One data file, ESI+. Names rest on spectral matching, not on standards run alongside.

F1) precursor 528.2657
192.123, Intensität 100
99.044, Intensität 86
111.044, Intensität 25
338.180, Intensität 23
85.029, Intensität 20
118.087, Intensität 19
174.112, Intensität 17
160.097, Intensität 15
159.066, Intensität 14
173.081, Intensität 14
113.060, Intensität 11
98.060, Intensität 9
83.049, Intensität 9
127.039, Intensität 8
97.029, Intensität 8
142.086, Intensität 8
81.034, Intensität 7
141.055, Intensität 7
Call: Likely formula C22H41NO13 ([M+H]+, ion C22H42NO13+). Class: Organooxygen compounds. Confidence 0.94. RT 1.0 min.
Annotated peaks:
  192.123: C8H18NO4+
  174.112: C8H16NO3+
  173.081: C8H13O4+
  160.097: C7H14NO3+
  159.066: C7H11O4+
  142.086: C7H12NO2+
  141.055: C7H9O3+
  127.039: C6H7O3+
  118.087: C5H12NO2+
  113.060: C6H9O2+
  111.044: C6H7O2+
  99.044: C5H7O2+
  98.060: C5H8NO+
  97.029: C5H5O2+
  85.029: C4H5O2+
  83.049: C5H7O+
  81.034: C5H5O+

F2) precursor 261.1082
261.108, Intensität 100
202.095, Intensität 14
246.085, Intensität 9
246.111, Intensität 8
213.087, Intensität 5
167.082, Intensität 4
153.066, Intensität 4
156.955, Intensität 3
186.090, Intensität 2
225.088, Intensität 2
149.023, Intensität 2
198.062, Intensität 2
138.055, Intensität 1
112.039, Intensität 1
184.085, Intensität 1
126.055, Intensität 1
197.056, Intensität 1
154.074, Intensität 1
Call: Likely formula C10H16N2O6 ([M+H]+, ion C10H17N2O6+). Confidence 0.96. RT 0.6 min.
Annotated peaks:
  261.108: C10H17N2O6+ (precursor)
  246.085: C9H14N2O6+•
  225.088: C10H13N2O4+ loss of 2 H2O
  213.087: C9H13N2O4+ loss of CH4O2
  197.056: C8H9N2O4+ loss of C2H8O2
  184.085: C8H12N2O3+•
  167.082: C8H11N2O2+ loss of C2H6O4
  153.066: C7H9N2O2+
  149.023: C8H5O3+
  138.055: C7H8NO2+
  126.055: C6H8NO2+
  112.039: C5H6NO2+

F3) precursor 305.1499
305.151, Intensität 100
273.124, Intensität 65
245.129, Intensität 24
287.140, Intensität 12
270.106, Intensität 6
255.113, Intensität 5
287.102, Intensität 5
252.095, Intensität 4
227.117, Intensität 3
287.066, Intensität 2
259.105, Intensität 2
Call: Composition C16H21N2O4+; not identified further. Confidence 1.00. RT 3.4 min.
Annotated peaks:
  305.151: C16H21N2O4+ (precursor)
  287.140: C16H19N2O3+ loss of H2O
  273.124: C15H17N2O3+ loss of CH4O
  255.113: C15H15N2O2+ loss of CH6O2
  245.129: C14H17N2O2+ loss of C2H4O2
  227.117: C14H15N2O+ loss of C2H6O3

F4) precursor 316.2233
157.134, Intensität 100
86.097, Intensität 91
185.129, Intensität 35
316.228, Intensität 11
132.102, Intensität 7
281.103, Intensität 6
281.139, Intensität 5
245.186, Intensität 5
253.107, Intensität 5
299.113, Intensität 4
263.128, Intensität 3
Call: Likely formula C15H29N3O4 ([M+H]+, ion C15H30N3O4+). Confidence 0.96. RT 4.4 min.
Annotated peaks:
  245.186: C12H25N2O3+ loss of C3H5NO
  185.129: C9H17N2O2+
  157.134: C8H17N2O+
  132.102: C6H14NO2+
  86.097: C5H12N+
Structure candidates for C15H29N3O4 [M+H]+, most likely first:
  Leu-Ala-Leu, CC(C)CC(N)C(=O)NC(C)C(=O)NC(CC(C)C)C(=O)O: 13%
  something else: 87%

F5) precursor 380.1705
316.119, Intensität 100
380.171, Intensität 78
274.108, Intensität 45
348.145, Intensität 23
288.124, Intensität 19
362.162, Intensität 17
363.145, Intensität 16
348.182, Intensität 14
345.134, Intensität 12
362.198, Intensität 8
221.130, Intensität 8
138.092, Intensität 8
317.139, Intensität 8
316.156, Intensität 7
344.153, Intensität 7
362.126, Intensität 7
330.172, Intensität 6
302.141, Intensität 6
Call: Composition C19H26NO7+; not identified further. Confidence 0.99. RT 4.7 min.
Annotated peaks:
  380.171: C19H26NO7+ (precursor)
  363.145: C19H23O7+ loss of NH3
  348.145: C18H22NO6+ loss of CH4O
  345.134: C19H21O6+ loss of H2O + NH3
  317.139: C18H21O5+ loss of CH5NO2
  316.119: C17H18NO5+ loss of C2H8O2
  288.124: C16H18NO4+ loss of C3H8O3
  274.108: C15H16NO4+
  138.092: C8H12NO+

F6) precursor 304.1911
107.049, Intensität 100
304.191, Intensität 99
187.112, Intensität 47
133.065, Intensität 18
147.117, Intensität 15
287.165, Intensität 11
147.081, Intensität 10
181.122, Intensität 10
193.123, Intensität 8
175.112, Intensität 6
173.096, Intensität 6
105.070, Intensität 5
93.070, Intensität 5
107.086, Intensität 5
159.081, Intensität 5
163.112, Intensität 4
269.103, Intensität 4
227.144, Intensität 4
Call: Composition C18H26NO3+; not identified further. Confidence 0.99. RT 4.9 min.
Annotated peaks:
  304.191: C18H26NO3+ (precursor)
  287.165: C18H23O3+ loss of NH3
  227.144: C16H19O+ loss of C2H7NO2
  193.123: C12H17O2+
  187.112: C13H15O+
  181.122: C11H17O2+
  175.112: C12H15O+
  173.096: C12H13O+
  163.112: C11H15O+
  159.081: C11H11O+
  147.117: C11H15+
  147.081: C10H11O+
  133.065: C9H9O+
  107.086: C8H11+
  107.049: C7H7O+
  105.070: C8H9+
  93.070: C7H9+

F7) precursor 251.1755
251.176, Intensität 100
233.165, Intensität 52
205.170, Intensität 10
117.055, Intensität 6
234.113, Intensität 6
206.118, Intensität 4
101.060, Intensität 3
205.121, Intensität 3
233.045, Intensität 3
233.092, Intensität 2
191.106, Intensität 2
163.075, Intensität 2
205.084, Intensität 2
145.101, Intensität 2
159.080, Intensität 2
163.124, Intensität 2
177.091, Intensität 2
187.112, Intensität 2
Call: Likely formula C14H22N2O2 ([M+H]+, ion C14H23N2O2+). Confidence 0.93. RT 4.1 min.
Annotated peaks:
  251.176: C14H23N2O2+ (precursor)
  233.165: C14H21N2O+ loss of H2O
  206.118: C12H16NO2+ loss of C2H7N
  205.170: C13H21N2+ loss of CH2O2
  191.106: C12H15O2+ loss of C2H8N2
  163.075: C10H11O2+ loss of C4H12N2
  145.101: C11H13+
  101.060: C5H9O2+

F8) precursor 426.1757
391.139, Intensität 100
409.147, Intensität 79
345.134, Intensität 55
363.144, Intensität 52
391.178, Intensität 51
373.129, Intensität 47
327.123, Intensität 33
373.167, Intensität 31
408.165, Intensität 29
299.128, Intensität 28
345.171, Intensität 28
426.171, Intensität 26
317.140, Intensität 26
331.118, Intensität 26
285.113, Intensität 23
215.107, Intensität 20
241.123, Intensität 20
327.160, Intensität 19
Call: Composition C20H28NO9+; not identified further. Confidence 1.00. RT 4.8 min.
Annotated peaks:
  408.165: C20H26NO8+ loss of H2O
  391.139: C20H23O8+ loss of H2O + NH3
  373.129: C20H21O7+ loss of 2 H2O + NH3
  363.144: C19H23O7+ loss of CH5NO2
  345.134: C19H21O6+ loss of CH7NO3
  331.118: C18H19O6+ loss of C2H9NO3
  327.123: C19H19O5+ loss of CH9NO4
  317.140: C18H21O5+
  299.128: C18H19O4+
  285.113: C17H17O4+
  241.123: C16H17O2+
  215.107: C14H15O2+

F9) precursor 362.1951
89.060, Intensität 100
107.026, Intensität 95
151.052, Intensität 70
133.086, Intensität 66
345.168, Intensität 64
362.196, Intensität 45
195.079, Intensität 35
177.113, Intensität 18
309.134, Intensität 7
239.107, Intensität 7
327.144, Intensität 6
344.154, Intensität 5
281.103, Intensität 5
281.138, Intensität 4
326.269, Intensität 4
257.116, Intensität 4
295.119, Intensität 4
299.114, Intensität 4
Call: Likely formula C14H29ClO7 ([M+NH4]+, ion C14H33ClNO7+). Confidence 0.91. RT 4.8 min.
Annotated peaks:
  362.196: C14H33ClNO7+ (precursor)
  345.168: C14H30ClO7+ loss of NH3
  195.079: C8H16ClO3+
  177.113: C8H17O4+
  151.052: C6H12ClO2+
  133.086: C6H13O3+
  107.026: C4H8ClO+
  89.060: C4H9O2+
Structure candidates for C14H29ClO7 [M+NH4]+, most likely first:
  OCCOCCOCCOCCOCCOCCOCCCl: 43%
  something else: 57%

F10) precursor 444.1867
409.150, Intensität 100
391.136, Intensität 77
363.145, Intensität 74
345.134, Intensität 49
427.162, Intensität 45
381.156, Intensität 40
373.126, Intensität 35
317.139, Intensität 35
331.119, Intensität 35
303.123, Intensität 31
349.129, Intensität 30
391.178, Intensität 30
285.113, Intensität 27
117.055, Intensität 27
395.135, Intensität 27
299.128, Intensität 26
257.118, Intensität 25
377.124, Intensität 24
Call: Likely formula C20H26O10 ([M+NH4]+, ion C20H30NO10+). Confidence 0.97. RT 4.6 min.
Annotated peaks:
  409.150: C20H25O9+ loss of H2O + NH3
  395.135: C19H23O9+ loss of CH7NO
  381.156: C19H25O8+ loss of CH5NO2
  377.124: C19H21O8+ loss of CH9NO2
  363.145: C19H23O7+ loss of CH7NO3
  349.129: C18H21O7+ loss of C2H9NO3
  345.134: C19H21O6+ loss of CH9NO4
  331.119: C18H19O6+
  317.139: C18H21O5+
  303.123: C17H19O5+
  299.128: C18H19O4+
  285.113: C17H17O4+
  117.055: C5H9O3+

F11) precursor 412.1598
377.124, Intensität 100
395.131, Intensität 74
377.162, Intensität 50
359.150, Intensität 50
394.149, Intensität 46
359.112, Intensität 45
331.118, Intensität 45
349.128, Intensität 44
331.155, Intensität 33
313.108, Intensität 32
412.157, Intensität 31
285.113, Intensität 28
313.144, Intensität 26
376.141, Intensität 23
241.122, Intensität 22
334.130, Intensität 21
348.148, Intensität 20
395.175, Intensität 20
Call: Composition C19H26NO9+; not identified further. Confidence 0.99. RT 3.9 min.
Annotated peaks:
  412.157: C19H26NO9+ (precursor)
  394.149: C19H24NO8+ loss of H2O
  377.124: C19H21O8+ loss of H2O + NH3
  359.112: C19H19O7+ loss of 2 H2O + NH3
  349.128: C18H21O7+ loss of CH5NO2
  331.118: C18H19O6+ loss of CH7NO3
  313.108: C18H17O5+ loss of CH9NO4
  285.113: C17H17O4+
  241.122: C16H17O2+

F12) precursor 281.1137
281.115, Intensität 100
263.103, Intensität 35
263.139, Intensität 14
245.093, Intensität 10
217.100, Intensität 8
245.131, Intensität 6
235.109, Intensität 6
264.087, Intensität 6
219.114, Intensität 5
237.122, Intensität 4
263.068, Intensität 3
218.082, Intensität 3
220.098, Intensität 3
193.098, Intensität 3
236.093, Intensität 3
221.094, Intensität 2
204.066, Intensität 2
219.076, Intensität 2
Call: Composition C13H17N2O5+; not identified further. Confidence 1.00. RT 1.1 min.
Annotated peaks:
  281.115: C13H17N2O5+ (precursor)
  264.087: C13H14NO5+ loss of NH3
  263.103: C13H15N2O4+ loss of H2O
  245.093: C13H13N2O3+ loss of 2 H2O
  235.109: C12H15N2O3+ loss of CH2O2
  220.098: C12H14NO3+ loss of CH3NO2
  219.076: C11H11N2O3+ loss of C2H6O2
  218.082: C12H12NO3+ loss of CH5NO2
  204.066: C11H10NO3+ loss of C2H7NO2
  193.098: C10H13N2O2+ loss of C3H4O3

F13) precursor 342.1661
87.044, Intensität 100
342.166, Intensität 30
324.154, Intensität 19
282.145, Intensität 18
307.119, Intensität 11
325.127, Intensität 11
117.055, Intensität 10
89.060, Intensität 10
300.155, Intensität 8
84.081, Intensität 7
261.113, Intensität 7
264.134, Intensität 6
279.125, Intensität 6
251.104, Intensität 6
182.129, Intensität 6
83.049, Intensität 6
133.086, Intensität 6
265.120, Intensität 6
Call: Ion formula probably C15H24N3O6+. Confidence 0.71. RT 4.0 min.
Annotated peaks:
  342.166: C15H24N3O6+ (precursor)
  300.155: C13H22N3O5+ loss of C2H2O
  282.145: C13H20N3O4+ loss of C2H4O2
  264.134: C13H18N3O3+ loss of C2H6O3
  251.104: C12H15N2O4+ loss of C3H9NO2
  182.129: C9H16N3O+
  133.086: C6H13O3+
  117.055: C5H9O3+
  89.060: C4H9O2+
  87.044: C4H7O2+
  84.081: C5H10N+
  83.049: C5H7O+

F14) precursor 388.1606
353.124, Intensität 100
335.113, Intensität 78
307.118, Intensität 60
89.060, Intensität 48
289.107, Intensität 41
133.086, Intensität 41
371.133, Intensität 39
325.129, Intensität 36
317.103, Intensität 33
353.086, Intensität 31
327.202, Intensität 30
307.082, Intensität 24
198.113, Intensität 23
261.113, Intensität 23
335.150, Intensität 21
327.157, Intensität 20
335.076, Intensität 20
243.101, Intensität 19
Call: Composition C17H26NO9+; not identified further. Confidence 1.00. RT 3.3 min.
Annotated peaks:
  371.133: C17H23O9+ loss of NH3
  353.124: C17H21O8+ loss of H2O + NH3
  335.113: C17H19O7+ loss of 2 H2O + NH3
  325.129: C16H21O7+ loss of CH5NO2
  317.103: C17H17O6+ loss of H9NO3
  307.118: C16H19O6+ loss of CH7NO3
  307.082: C15H15O7+ loss of C2H11NO2
  289.107: C16H17O5+ loss of CH9NO4
  261.113: C15H17O4+
  243.101: C15H15O3+
  198.113: C10H16NO3+
  133.086: C6H13O3+
  89.060: C4H9O2+

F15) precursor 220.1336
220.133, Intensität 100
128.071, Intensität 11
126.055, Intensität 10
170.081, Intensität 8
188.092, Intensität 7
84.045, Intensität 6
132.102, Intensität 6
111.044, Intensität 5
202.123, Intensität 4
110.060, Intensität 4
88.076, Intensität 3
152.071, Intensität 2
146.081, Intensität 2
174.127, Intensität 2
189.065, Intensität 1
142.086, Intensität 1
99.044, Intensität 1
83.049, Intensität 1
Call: Composition C13H18NO2+; not identified further. Confidence 1.00. RT 1.2 min.
Annotated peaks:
  220.133: C13H18NO2+ (precursor)
  202.123: C13H16NO+ loss of H2O
  152.071: C8H10NO2+ loss of C5H8
  142.086: C7H12NO2+ loss of C6H6
  132.102: C6H14NO2+ loss of C7H4
  128.071: C6H10NO2+ loss of C7H8
  126.055: C6H8NO2+ loss of C7H10
  111.044: C6H7O2+
  110.060: C6H8NO+
  99.044: C5H7O2+
  88.076: C4H10NO+
  84.045: C4H6NO+
  83.049: C5H7O+

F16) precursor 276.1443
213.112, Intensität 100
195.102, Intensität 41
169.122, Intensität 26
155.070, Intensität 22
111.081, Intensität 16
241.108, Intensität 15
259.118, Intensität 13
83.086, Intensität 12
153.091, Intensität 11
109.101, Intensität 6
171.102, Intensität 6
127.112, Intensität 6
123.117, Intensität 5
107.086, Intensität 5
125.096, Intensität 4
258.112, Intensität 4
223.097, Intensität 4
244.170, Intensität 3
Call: Composition C12H22NO6+; not identified further. Confidence 1.00. RT 4.3 min.
Annotated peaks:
  259.118: C12H19O6+ loss of NH3
  241.108: C12H17O5+ loss of H2O + NH3
  213.112: C11H17O4+ loss of CH5NO2
  195.102: C11H15O3+ loss of CH7NO3
  171.102: C9H15O3+
  169.122: C10H17O2+
  155.070: C8H11O3+
  153.091: C9H13O2+
  127.112: C8H15O+
  125.096: C8H13O+
  123.117: C9H15+
  111.081: C7H11O+
  109.101: C8H13+
  107.086: C8H11+
  83.086: C6H11+

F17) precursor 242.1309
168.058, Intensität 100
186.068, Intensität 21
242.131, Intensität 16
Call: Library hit: threo-Dihydrobupropion; C13H20ClNO; [M+H]+; CC(NC(C)(C)C)C(O)c1cccc(Cl)c1. Belongs to Benzenoids / Benzene and substituted derivatives. RT 5.5 min.
Annotated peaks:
  242.131: C13H21ClNO+ (precursor)
  186.068: C9H13ClNO+ from *NC(C)C(O)c1cccc(Cl)c1
  168.058: C9H11ClN+ loss of C4H10O

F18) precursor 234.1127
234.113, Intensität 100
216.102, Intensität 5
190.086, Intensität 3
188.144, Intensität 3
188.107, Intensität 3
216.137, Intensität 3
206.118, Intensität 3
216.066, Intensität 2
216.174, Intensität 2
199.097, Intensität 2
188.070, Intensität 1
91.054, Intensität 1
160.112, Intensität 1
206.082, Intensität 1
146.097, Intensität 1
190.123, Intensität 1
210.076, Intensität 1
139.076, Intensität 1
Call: Composition C13H16NO3+; not identified further. Confidence 0.99. RT 3.5 min.
Annotated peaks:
  234.113: C13H16NO3+ (precursor)
  216.102: C13H14NO2+ loss of H2O
  206.118: C12H16NO2+ loss of CO
  206.082: C11H12NO3+ loss of C2H4
  190.123: C12H16NO+ loss of CO2
  190.086: C11H12NO2+ loss of C2H4O
  188.107: C12H14NO+ loss of CH2O2
  188.070: C11H10NO2+ loss of C2H6O
  160.112: C11H14N+ loss of C2H2O3
  146.097: C10H12N+ loss of C3H4O3
  139.076: C8H11O2+ loss of C5H5NO
  91.054: C7H7+

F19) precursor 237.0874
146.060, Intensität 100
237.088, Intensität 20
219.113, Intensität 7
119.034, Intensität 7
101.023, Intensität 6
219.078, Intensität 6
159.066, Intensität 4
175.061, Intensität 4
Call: Composition C11H13N2O4+; not identified further. Confidence 0.99. RT 1.0 min.
Annotated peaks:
  237.088: C11H13N2O4+ (precursor)
  159.066: C7H11O4+ loss of C4H2N2
  146.060: C9H8NO+ loss of C2H5NO3
  119.034: C4H7O4+
  101.023: C4H5O3+
Structure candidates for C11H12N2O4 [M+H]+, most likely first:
  3-(3-hydroxy-2-oxo-2,3-dihydro-1H-indol-3-yl)-alanine, NC(CC1(O)C(=O)Nc2ccccc21)C(=O)O: 34%
  O=C(O)C(Cc1c[nH]c2ccc(O)cc12)NO: 6%
  Formylkynurenine, NC(CC(=O)c1ccccc1NC=O)C(=O)O: 4%
  something else: 56%

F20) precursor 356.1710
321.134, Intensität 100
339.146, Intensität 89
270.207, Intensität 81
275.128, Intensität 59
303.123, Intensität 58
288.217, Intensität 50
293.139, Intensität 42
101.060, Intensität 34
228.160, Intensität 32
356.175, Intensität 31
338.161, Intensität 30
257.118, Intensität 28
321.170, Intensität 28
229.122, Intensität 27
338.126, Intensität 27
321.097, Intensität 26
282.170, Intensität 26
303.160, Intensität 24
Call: Composition C17H26NO7+; not identified further. Confidence 1.00. RT 4.7 min.
Annotated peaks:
  356.175: C17H26NO7+ (precursor)
  321.134: C17H21O6+ loss of H2O + NH3
  303.123: C17H19O5+ loss of 2 H2O + NH3
  293.139: C16H21O5+ loss of CH5NO2
  282.170: C15H24NO4+ loss of C2H2O3
  275.128: C16H19O4+ loss of CH7NO3
  257.118: C16H17O3+ loss of CH9NO4
  229.122: C15H17O2+
  228.160: C12H22NO3+
  101.060: C5H9O2+

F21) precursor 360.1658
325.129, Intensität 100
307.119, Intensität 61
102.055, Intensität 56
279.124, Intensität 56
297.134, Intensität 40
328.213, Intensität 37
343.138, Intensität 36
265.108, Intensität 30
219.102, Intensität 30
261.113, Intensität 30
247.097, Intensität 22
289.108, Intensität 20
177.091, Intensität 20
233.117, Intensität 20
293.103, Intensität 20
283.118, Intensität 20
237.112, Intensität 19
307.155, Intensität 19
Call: Composition C16H26NO8+; not identified further. Confidence 1.00. RT 4.4 min.
Annotated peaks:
  325.129: C16H21O7+ loss of H2O + NH3
  307.119: C16H19O6+ loss of 2 H2O + NH3
  297.134: C15H21O6+ loss of CH5NO2
  293.103: C15H17O6+ loss of CH9NO2
  289.108: C16H17O5+ loss of H9NO3
  283.118: C14H19O6+ loss of C2H7NO2
  279.124: C15H19O5+ loss of CH7NO3
  265.108: C14H17O5+ loss of C2H9NO3
  261.113: C15H17O4+ loss of CH9NO4
  247.097: C14H15O4+
  237.112: C13H17O4+
  233.117: C14H17O3+
  219.102: C13H15O3+
  177.091: C11H13O2+

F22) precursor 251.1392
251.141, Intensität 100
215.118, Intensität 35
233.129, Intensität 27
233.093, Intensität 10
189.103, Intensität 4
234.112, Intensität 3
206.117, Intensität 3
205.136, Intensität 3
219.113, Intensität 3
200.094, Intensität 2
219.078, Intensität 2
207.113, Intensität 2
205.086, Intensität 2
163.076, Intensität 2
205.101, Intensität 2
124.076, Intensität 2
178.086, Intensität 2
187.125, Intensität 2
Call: Composition C13H19N2O3+; not identified further. Confidence 0.99. RT 3.1 min.
Annotated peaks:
  251.141: C13H19N2O3+ (precursor)
  234.112: C13H16NO3+ loss of NH3
  233.129: C13H17N2O2+ loss of H2O
  219.113: C12H15N2O2+ loss of CH4O
  215.118: C13H15N2O+ loss of 2 H2O
  207.113: C11H15N2O2+ loss of C2H4O
  206.117: C12H16NO2+ loss of CH3NO
  205.086: C12H13O3+ loss of CH6N2
  189.103: C11H13N2O+ loss of C2H6O2
  178.086: C10H12NO2+ loss of C3H7NO
  163.076: C10H11O2+ loss of C3H8N2O
  124.076: C7H10NO+

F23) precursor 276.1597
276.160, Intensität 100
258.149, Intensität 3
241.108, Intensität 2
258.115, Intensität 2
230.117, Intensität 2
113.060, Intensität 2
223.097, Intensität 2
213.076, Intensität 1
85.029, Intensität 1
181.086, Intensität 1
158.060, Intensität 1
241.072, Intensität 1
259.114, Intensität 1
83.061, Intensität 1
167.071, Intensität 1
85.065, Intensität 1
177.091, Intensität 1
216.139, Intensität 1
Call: Composition C16H22NO3+; not identified further. Confidence 0.99. RT 2.6 min.
Annotated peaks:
  276.160: C16H22NO3+ (precursor)
  258.149: C16H20NO2+ loss of H2O
  230.117: C14H16NO2+ loss of C2H6O
  216.139: C14H18NO+ loss of C2H4O2
  181.086: C10H13O3+ loss of C6H9N
  177.091: C11H13O2+ loss of C5H9NO
  167.071: C9H11O3+
  158.060: C10H8NO+
  113.060: C6H9O2+
  85.065: C5H9O+
  85.029: C4H5O2+

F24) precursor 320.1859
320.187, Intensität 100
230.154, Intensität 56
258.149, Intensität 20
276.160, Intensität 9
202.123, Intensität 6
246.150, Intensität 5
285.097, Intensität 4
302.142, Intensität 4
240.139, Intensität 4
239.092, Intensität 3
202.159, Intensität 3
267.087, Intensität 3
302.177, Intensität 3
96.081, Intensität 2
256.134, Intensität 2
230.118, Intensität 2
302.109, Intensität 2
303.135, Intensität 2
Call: Composition C18H26NO4+; not identified further. Confidence 0.99. RT 2.8 min.
Annotated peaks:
  320.187: C18H26NO4+ (precursor)
  276.160: C16H22NO3+ loss of C2H4O
  258.149: C16H20NO2+ loss of C2H6O2
  256.134: C16H18NO2+ loss of C2H8O2
  246.150: C15H20NO2+ loss of C3H6O2
  240.139: C16H18NO+ loss of C2H8O3
  230.154: C15H20NO+ loss of C3H6O3
  202.159: C14H20N+
  202.123: C13H16NO+
  96.081: C6H10N+

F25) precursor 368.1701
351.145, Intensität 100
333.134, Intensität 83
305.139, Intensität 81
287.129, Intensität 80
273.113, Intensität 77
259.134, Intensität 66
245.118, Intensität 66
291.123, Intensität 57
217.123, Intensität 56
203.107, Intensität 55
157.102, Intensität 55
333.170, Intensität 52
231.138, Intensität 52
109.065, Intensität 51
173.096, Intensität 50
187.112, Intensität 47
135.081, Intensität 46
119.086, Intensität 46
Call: Likely formula C18H22O7 ([M+NH4]+, ion C18H26NO7+). Confidence 0.98. RT 5.4 min.
Annotated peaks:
  351.145: C18H23O7+ loss of NH3
  333.134: C18H21O6+ loss of H2O + NH3
  305.139: C17H21O5+ loss of CH5NO2
  291.123: C16H19O5+ loss of C2H7NO2
  287.129: C17H19O4+ loss of CH7NO3
  273.113: C16H17O4+ loss of C2H9NO3
  259.134: C16H19O3+
  245.118: C15H17O3+
  231.138: C15H19O2+
  217.123: C14H17O2+
  203.107: C13H15O2+
  187.112: C13H15O+
  173.096: C12H13O+
  157.102: C12H13+
  135.081: C9H11O+
  119.086: C9H11+
  109.065: C7H9O+

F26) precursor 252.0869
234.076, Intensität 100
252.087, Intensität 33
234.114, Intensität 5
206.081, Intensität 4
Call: Composition C12H14NO5+; not identified further. Confidence 1.00. RT 4.1 min.
Annotated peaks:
  252.087: C12H14NO5+ (precursor)
  234.076: C12H12NO4+ loss of H2O

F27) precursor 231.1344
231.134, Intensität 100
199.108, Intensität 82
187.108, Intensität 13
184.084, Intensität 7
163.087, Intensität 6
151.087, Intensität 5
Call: Likely formula C10H18N2O4 ([M+H]+, ion C10H19N2O4+). Confidence 0.95. RT 0.9 min.
Annotated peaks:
  231.134: C10H19N2O4+ (precursor)
  199.108: C9H15N2O3+ loss of CH4O
  187.108: C8H15N2O3+ loss of C2H4O
  163.087: C9H11N2O+ loss of CH8O3
  151.087: C8H11N2O+ loss of C2H8O3
Structure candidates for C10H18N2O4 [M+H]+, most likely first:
  COC1=C(NCCO)CC(O)(CO)CC1=N (in silico): 21%
  something else: 79%

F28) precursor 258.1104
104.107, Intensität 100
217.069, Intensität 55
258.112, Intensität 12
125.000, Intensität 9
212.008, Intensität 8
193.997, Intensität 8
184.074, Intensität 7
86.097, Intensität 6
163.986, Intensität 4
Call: Composition C8H21NO6P+; not identified further. Confidence 1.00. RT 0.6 min.
Annotated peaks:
  258.112: C8H21NO6P+ (precursor)
  184.074: C5H15NO4P+ loss of C3H6O2
  125.000: C2H6O4P+
  104.107: C5H14NO+
  86.097: C5H12N+

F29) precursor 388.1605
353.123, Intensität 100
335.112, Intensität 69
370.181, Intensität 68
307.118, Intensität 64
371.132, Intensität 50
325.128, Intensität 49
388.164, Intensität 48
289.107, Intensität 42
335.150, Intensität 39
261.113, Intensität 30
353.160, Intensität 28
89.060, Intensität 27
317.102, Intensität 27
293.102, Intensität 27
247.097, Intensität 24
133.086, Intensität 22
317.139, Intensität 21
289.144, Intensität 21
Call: Likely formula C17H22O9 ([M+NH4]+, ion C17H26NO9+). Confidence 0.95. RT 3.8 min.
Annotated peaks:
  388.164: C17H26NO9+ (precursor)
  353.123: C17H21O8+ loss of H2O + NH3
  335.112: C17H19O7+ loss of 2 H2O + NH3
  325.128: C16H21O7+ loss of CH5NO2
  317.102: C17H17O6+ loss of H9NO3
  307.118: C16H19O6+ loss of CH7NO3
  293.102: C15H17O6+ loss of C2H9NO3
  289.107: C16H17O5+ loss of CH9NO4
  261.113: C15H17O4+
  247.097: C14H15O4+
  133.086: C6H13O3+
  89.060: C4H9O2+

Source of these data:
Source given for the study: environmental samples
Instrument: Q Exactive
Preparation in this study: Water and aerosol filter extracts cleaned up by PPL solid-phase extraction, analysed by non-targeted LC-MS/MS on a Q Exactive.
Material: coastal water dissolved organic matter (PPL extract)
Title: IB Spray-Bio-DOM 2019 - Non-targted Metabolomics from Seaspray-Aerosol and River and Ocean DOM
